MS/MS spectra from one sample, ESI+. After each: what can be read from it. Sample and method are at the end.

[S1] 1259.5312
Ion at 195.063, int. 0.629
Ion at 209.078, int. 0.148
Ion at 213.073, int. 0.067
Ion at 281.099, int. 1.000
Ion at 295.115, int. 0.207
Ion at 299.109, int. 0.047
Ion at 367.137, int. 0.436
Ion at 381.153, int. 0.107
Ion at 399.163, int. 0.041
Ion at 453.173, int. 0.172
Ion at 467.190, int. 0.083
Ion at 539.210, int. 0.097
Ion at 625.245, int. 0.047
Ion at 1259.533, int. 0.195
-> Unassigned. RT 11.3 min.

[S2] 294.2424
Ion at 81.070, int. 0.556 [C6H9+]
Ion at 83.086, int. 0.761 [C6H11+]
Ion at 93.070, int. 0.373 [C7H9+]
Ion at 95.086, int. 0.449 [C7H11+ loss of C11H21NO2]
Ion at 109.065, int. 0.516 [C7H9O+ loss of C11H23NO]
Ion at 119.086, int. 0.303 [C9H11+ loss of C9H21NO2]
Ion at 133.101, int. 0.360 [C10H13+ loss of C8H19NO2]
Ion at 137.060, int. 0.409 [C8H9O2+ loss of C10H23N]
Ion at 149.132, int. 0.355 [C11H17+ loss of C7H15NO2]
Ion at 167.143, int. 0.964 [C11H19O+ loss of C7H13NO]
Ion at 249.220, int. 0.306 [C17H29O+ loss of CH3NO]
Ion at 276.232, int. 0.327 [C18H30NO+ loss of H2O]
Ion at 277.216, int. 1.000 [C18H29O2+ loss of NH3]
Ion at 294.245, int. 0.456 [C18H32NO2+ precursor]
-> Composition C18H32NO2+; not identified further. Confidence 0.99. RT 11.4 min.

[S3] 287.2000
Ion at 141.070, int. 0.017 [C11H9+ loss of C8H18O2]
Ion at 147.080, int. 0.018 [C10H11O+ loss of C9H16O]
Ion at 155.086, int. 0.136 [C12H11+ loss of C7H16O2]
Ion at 161.096, int. 0.034 [C11H13O+ loss of C8H14O]
Ion at 163.075, int. 0.029 [C10H11O2+ loss of C9H16]
Ion at 169.101, int. 0.027 [C13H13+ loss of C6H14O2]
Ion at 183.117, int. 0.019 [C14H15+ loss of C5H12O2]
Ion at 205.122, int. 0.047 [C13H17O2+ loss of C6H10]
Ion at 211.148, int. 0.068 [C16H19+ loss of C3H8O2]
Ion at 213.127, int. 0.026 [C15H17O+ loss of C4H10O]
Ion at 229.159, int. 0.127 [C16H21O+ loss of C3H6O]
Ion at 251.179, int. 0.024 [C19H23+ loss of 2 H2O]
Ion at 269.190, int. 0.135 [C19H25O+ loss of H2O]
Ion at 287.200, int. 1.000 [C19H27O2+ precursor]
-> Composition C19H27O2+; not identified further. Confidence 0.99. RT 11.2 min.

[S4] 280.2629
Ion at 81.070, int. 0.893 [C6H9+ loss of C12H25NO]
Ion at 83.086, int. 0.524 [C6H11+ loss of C12H23NO]
Ion at 95.086, int. 1.000 [C7H11+ loss of C11H23NO]
Ion at 97.101, int. 0.404 [C7H13+ loss of C11H21NO]
Ion at 109.101, int. 0.674 [C8H13+ loss of C10H21NO]
Ion at 119.086, int. 0.252 [C9H11+ loss of C9H23NO]
Ion at 121.101, int. 0.300 [C9H13+ loss of C9H21NO]
Ion at 123.117, int. 0.363 [C9H15+ loss of C9H19NO]
Ion at 133.101, int. 0.371 [C10H13+ loss of C8H21NO]
Ion at 147.117, int. 0.290 [C11H15+ loss of C7H19NO]
Ion at 161.133, int. 0.250
Ion at 245.226, int. 0.708 [C18H29+ loss of H2O + NH3]
Ion at 263.237, int. 0.692 [C18H31O+ loss of NH3]
Ion at 280.263, int. 0.446 [C18H34NO+ precursor]
-> Composition C18H34NO+; not identified further. Likely class: Fatty Acyls. Confidence 0.99. RT 11.3 min.

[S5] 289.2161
Ion at 95.085, int. 0.088 [C7H11+ loss of C12H18O2]
Ion at 100.076, int. 0.121
Ion at 156.138, int. 0.197
Ion at 159.080, int. 0.105 [C11H11O+ loss of C8H18O]
Ion at 161.133, int. 0.063 [C12H17+ loss of C7H12O2]
Ion at 189.127, int. 0.109 [C13H17O+ loss of C6H12O]
Ion at 215.143, int. 0.485 [C15H19O+ loss of C4H10O]
Ion at 229.159, int. 0.103 [C16H21O+ loss of C3H8O]
Ion at 231.174, int. 0.124 [C16H23O+ loss of C3H6O]
Ion at 243.210, int. 0.067 [C18H27+ loss of CH2O2]
Ion at 271.169, int. 0.083
Ion at 271.205, int. 0.295 [C19H27O+ loss of H2O]
Ion at 272.159, int. 0.167
Ion at 289.216, int. 1.000 [C19H29O2+ precursor]
-> Composition C19H29O2+; not identified further. Confidence 1.00. RT 11.4 min.

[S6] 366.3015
Ion at 81.070, int. 0.073 [C6H9+]
Ion at 95.086, int. 0.087 [C7H11+]
Ion at 107.085, int. 0.053 [C8H11+]
Ion at 109.101, int. 0.068 [C8H13+]
Ion at 121.101, int. 0.047 [C9H13+]
Ion at 124.007, int. 0.052
Ion at 133.101, int. 0.045 [C10H13+]
Ion at 271.205, int. 0.044 [C19H27O+ loss of C3H13NO2]
Ion at 303.268, int. 0.048 [C21H35O+ loss of CH5NO2]
Ion at 331.264, int. 0.173 [C22H35O2+ loss of H2O + NH3]
Ion at 348.254, int. 0.102
Ion at 348.295, int. 0.072
Ion at 349.274, int. 0.290 [C22H37O3+ loss of NH3]
Ion at 366.300, int. 1.000 [C22H40NO3+ precursor]
-> Composition C22H40NO3+; not identified further. Confidence 1.00. RT 11.4 min.

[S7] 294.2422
Ion at 81.070, int. 0.346 [C6H9+]
Ion at 93.070, int. 0.270 [C7H9+]
Ion at 95.086, int. 0.341 [C7H11+ loss of C11H21NO2]
Ion at 99.080, int. 0.457 [C6H11O+ loss of C12H21NO]
Ion at 119.086, int. 0.249 [C9H11+ loss of C9H21NO2]
Ion at 125.096, int. 0.711 [C8H13O+ loss of C10H19NO]
Ion at 151.112, int. 0.420 [C10H15O+ loss of C8H17NO]
Ion at 161.133, int. 0.363 [C12H17+ loss of C6H15NO2]
Ion at 167.107, int. 0.249 [C10H15O2+ loss of C8H17N]
Ion at 179.143, int. 0.339 [C12H19O+ loss of C6H13NO]
Ion at 196.170, int. 0.281 [C12H22NO+ loss of C6H10O]
Ion at 259.205, int. 0.263 [C18H27O+ loss of H2O + NH3]
Ion at 277.216, int. 1.000 [C18H29O2+ loss of NH3]
Ion at 294.244, int. 0.396 [C18H32NO2+ precursor]
-> Composition C18H32NO2+; not identified further. Confidence 0.99. RT 11.3 min.

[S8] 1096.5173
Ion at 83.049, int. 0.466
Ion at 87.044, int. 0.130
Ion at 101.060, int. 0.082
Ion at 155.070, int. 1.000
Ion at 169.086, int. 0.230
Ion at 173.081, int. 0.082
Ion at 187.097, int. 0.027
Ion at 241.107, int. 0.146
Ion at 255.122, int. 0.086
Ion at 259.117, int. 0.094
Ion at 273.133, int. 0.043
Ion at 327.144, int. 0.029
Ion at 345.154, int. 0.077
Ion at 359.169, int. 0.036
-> No annotation. RT 11.2 min.

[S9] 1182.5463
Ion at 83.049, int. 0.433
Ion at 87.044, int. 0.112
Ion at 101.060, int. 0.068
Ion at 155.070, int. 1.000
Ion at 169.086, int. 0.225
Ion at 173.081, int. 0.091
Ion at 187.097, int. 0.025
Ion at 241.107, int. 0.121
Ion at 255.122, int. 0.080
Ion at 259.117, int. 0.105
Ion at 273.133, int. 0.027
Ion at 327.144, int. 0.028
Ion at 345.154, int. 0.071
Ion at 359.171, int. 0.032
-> Unknown. RT 11.4 min.

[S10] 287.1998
Ion at 109.101, int. 0.036 [C8H13+ loss of C11H14O2]
Ion at 145.065, int. 0.291 [C10H9O+ loss of C9H18O]
Ion at 147.080, int. 0.063 [C10H11O+ loss of C9H16O]
Ion at 155.085, int. 0.096 [C12H11+ loss of C7H16O2]
Ion at 156.011, int. 0.059
Ion at 161.096, int. 0.034 [C11H13O+ loss of C8H14O]
Ion at 163.075, int. 0.048 [C10H11O2+ loss of C9H16]
Ion at 171.080, int. 0.066 [C12H11O+ loss of C7H16O]
Ion at 211.148, int. 0.033 [C16H19+ loss of C3H8O2]
Ion at 213.127, int. 0.037 [C15H17O+ loss of C4H10O]
Ion at 227.143, int. 0.088 [C16H19O+ loss of C3H8O]
Ion at 229.159, int. 0.193 [C16H21O+ loss of C3H6O]
Ion at 269.190, int. 0.236 [C19H25O+ loss of H2O]
Ion at 287.200, int. 1.000 [C19H27O2+ precursor]
-> Composition C19H27O2+; not identified further. Confidence 0.99. RT 11.3 min.

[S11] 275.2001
Ion at 81.070, int. 0.021
Ion at 95.086, int. 0.027
Ion at 109.065, int. 0.100 [C7H9O+ loss of C11H18O]
Ion at 123.080, int. 0.054 [C8H11O+ loss of C10H16O]
Ion at 123.117, int. 0.112 [C9H15+ loss of C9H12O2]
Ion at 133.065, int. 0.020
Ion at 137.060, int. 0.055 [C8H9O2+ loss of C10H18]
Ion at 151.075, int. 1.000 [C9H11O2+ loss of C9H16]
Ion at 179.143, int. 0.031
Ion at 257.190, int. 0.071 [C18H25O+ loss of H2O]
Ion at 275.200, int. 0.376 [C18H27O2+ precursor]
-> Composition C18H27O2+; not identified further. Confidence 0.99. RT 11.2 min.

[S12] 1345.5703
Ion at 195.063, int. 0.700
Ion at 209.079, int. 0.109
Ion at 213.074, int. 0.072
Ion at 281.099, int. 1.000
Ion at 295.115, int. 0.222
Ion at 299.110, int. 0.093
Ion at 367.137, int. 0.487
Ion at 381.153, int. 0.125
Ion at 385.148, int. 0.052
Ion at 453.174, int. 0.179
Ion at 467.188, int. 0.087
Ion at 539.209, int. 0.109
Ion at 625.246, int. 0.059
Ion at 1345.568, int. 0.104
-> Not annotated. RT 11.5 min.
